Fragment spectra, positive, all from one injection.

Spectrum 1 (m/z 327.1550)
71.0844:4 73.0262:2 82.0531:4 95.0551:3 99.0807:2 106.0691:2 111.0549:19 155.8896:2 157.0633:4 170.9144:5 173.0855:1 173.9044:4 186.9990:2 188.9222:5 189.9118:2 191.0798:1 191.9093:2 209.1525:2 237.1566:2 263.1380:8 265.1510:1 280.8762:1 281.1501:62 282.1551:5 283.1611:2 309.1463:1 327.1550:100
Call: Ion formula C15H23N2O6+; adduct and structure open. RT 130 s.

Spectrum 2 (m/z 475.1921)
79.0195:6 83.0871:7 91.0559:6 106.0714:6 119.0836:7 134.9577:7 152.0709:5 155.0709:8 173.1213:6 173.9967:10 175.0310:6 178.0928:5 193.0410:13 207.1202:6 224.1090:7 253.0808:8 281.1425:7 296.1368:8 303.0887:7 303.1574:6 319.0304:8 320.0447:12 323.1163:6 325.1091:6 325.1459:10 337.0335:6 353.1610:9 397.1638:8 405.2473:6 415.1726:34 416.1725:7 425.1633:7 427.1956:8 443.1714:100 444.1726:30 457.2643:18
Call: CCCC=CC=CCCc1cc(O)c(C2OC(CO)C(O)C(O)C2O)c(O)c1C(=O)OC; C23H32O9, [M+Na]+. No standard was run. RT 201 s.
Structure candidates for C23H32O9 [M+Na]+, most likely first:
- CCCC=CC=CCCc1cc(O)c(C2OC(CO)C(O)C(O)C2O)c(O)c1C(=O)OC: 1.00
- none of these: 0.00

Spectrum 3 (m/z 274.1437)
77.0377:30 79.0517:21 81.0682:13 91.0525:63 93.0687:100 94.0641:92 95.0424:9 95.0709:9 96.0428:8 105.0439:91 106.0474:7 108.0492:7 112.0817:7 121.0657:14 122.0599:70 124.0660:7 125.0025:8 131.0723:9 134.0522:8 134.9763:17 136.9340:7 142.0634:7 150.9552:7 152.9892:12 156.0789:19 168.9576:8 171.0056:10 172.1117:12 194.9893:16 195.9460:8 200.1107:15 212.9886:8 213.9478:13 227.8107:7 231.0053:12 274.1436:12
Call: Ion formula C16H20NO3+; adduct and structure open. RT 204 s.

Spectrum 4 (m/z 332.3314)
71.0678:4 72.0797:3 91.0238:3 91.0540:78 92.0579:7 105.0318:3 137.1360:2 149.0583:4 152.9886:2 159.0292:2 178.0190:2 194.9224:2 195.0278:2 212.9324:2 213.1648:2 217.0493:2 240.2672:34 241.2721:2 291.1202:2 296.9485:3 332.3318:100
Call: Ion formula C23H42N+; adduct and structure open. Class: Benzene and substituted derivatives. RT 238 s.

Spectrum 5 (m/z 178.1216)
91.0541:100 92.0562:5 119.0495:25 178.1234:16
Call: Ion formula C11H16NO+; adduct and structure open. RT 469 s.
Structure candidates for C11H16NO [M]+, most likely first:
- (2-formylphenyl)methyl-trimethylazanium, C[N+](C)(C)Cc1ccccc1C=O: 0.21
- (4-formylphenyl)methyl-trimethylazanium, C[N+](C)(C)Cc1ccc(C=O)cc1: 0.21
- trimethyl-(2-oxo-1-phenylethyl)azanium, C[N+](C)(C)C(C=O)c1ccccc1: 0.05
- trimethyl(phenacyl)azanium, C[N+](C)(C)CC(=O)c1ccccc1: 0.05
- none of these: 0.48

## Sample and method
Instrument: Maxis II HD Bruker q-TOF
Run type: standard
Dataset: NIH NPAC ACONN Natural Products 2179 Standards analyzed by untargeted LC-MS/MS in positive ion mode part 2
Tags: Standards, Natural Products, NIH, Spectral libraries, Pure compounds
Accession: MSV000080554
